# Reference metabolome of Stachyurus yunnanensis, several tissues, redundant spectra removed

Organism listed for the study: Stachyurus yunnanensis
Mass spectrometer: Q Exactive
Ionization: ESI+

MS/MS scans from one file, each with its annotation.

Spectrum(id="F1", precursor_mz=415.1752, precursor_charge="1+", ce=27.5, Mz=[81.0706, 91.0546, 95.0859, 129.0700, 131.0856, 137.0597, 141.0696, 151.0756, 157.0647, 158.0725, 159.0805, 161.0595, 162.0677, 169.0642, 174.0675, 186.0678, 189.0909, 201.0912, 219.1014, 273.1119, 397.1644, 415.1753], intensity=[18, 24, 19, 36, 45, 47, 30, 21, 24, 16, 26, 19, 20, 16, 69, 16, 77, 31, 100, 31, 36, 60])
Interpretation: Ion formula C23H27O7+; adduct and structure open. Estimated probability 0.99.
Assigned peaks: 415.1753: C23H27O7+ (precursor) | 397.1644: C23H25O6+ | 273.1119: C16H17O4+ | 219.1014: C13H15O3+ | 201.0912: C13H13O2+ | 189.0909: C12H13O2+ | 186.0678: C12H10O2+• | 174.0675: C11H10O2+• | 169.0642: C12H9O+ | 162.0677: C10H10O2+• | 161.0595: C10H9O2+ | 159.0805: C11H11O+ | 158.0725: C11H10O+• | 157.0647: C11H9O+ | 151.0756: C9H11O2+ | 141.0696: C11H9+ | 137.0597: C8H9O2+ | 131.0856: C10H11+ | 129.0700: C10H9+ | 95.0859: C7H11+ | 91.0546: C7H7+ | 81.0706: C6H9+

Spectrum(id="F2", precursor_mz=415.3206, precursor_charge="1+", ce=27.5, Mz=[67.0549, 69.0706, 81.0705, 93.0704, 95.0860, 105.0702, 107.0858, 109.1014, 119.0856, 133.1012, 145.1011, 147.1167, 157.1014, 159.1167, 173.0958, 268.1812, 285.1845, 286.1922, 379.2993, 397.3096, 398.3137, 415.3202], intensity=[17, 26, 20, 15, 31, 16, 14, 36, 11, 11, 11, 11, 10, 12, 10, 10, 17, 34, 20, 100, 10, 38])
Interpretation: Ion C27H43O3+, likely [M+H-2H2O]+ of C27H46O5; structure open. Estimated probability 0.74.
Assigned peaks: 415.3202: C27H43O3+ (precursor) | 397.3096: C27H41O2+ | 379.2993: C27H39O+ | 286.1922: C19H26O2+• | 285.1845: C19H25O2+ | 173.0958: C12H13O+ | 159.1167: C12H15+ | 157.1014: C12H13+ | 147.1167: C11H15+ | 145.1011: C11H13+ | 133.1012: C10H13+ | 119.0856: C9H11+ | 109.1014: C8H13+ | 107.0858: C8H11+ | 105.0702: C8H9+ | 95.0860: C7H11+ | 93.0704: C7H9+ | 81.0705: C6H9+ | 69.0706: C5H9+ | 67.0549: C5H7+

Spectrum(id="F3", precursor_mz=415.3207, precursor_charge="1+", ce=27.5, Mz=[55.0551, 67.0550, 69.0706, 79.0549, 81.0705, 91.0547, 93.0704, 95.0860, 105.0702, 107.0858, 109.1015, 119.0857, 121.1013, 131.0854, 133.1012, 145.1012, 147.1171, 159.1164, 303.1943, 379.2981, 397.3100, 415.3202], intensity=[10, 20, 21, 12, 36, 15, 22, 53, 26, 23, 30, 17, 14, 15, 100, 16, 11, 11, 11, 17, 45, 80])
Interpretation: Ion formula C27H43O3+; adduct and structure open. Likely class: Steroids and steroid derivatives. Estimated probability 1.00.
Assigned peaks: 415.3202: C27H43O3+ (precursor) | 397.3100: C27H41O2+ | 159.1164: C12H15+ | 147.1171: C11H15+ | 145.1012: C11H13+ | 133.1012: C10H13+ | 131.0854: C10H11+ | 121.1013: C9H13+ | 119.0857: C9H11+ | 109.1015: C8H13+ | 107.0858: C8H11+ | 105.0702: C8H9+ | 95.0860: C7H11+ | 93.0704: C7H9+ | 91.0547: C7H7+ | 81.0705: C6H9+ | 79.0549: C6H7+ | 69.0706: C5H9+ | 67.0550: C5H7+ | 55.0551: C4H7+

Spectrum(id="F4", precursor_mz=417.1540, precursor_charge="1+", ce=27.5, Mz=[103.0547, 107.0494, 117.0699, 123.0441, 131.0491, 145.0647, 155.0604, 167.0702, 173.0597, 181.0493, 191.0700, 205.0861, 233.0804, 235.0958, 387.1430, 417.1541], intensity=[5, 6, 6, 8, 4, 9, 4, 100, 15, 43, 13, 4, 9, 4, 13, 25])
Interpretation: Ion formula C22H25O8+; adduct and structure open. Estimated probability 0.99.
Possible structures for C22H26O9 [M+H-H2O]+ (probability): Ciwujiatone, COc1cc(C(=O)C2COC(c3cc(OC)c(O)c(OC)c3)C2CO)cc(OC)c1O, p=0.34 | other, p=0.66
Assigned peaks: 417.1541: C22H25O8+ (precursor) | 387.1430: C21H23O7+ | 235.0958: C13H15O4+ | 233.0804: C13H13O4+ | 205.0861: C12H13O3+ | 191.0700: C11H11O3+ | 181.0493: C9H9O4+ | 173.0597: C11H9O2+ | 167.0702: C9H11O3+ | 145.0647: C10H9O+ | 131.0491: C9H7O+ | 123.0441: C7H7O2+ | 117.0699: C9H9+ | 107.0494: C7H7O+ | 103.0547: C8H7+

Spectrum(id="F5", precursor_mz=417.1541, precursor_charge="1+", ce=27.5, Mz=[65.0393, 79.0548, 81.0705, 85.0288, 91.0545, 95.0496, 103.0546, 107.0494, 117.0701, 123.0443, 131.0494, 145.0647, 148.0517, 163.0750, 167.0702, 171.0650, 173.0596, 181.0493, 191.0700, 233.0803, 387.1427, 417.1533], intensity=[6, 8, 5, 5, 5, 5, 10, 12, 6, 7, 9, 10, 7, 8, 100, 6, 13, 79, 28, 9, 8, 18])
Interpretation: Ion formula C22H25O8+; adduct and structure open. Estimated probability 0.97.
Assigned peaks: 417.1533: C22H25O8+ (precursor) | 233.0803: C13H13O4+ | 191.0700: C11H11O3+ | 181.0493: C9H9O4+ | 173.0596: C11H9O2+ | 171.0650: C8H11O4+ | 167.0702: C9H11O3+ | 163.0750: C10H11O2+ | 145.0647: C10H9O+ | 131.0494: C9H7O+ | 123.0443: C7H7O2+ | 117.0701: C9H9+ | 107.0494: C7H7O+ | 103.0546: C8H7+ | 95.0496: C6H7O+ | 91.0545: C7H7+ | 85.0288: C4H5O2+ | 81.0705: C6H9+ | 79.0548: C6H7+ | 65.0393: C5H5+
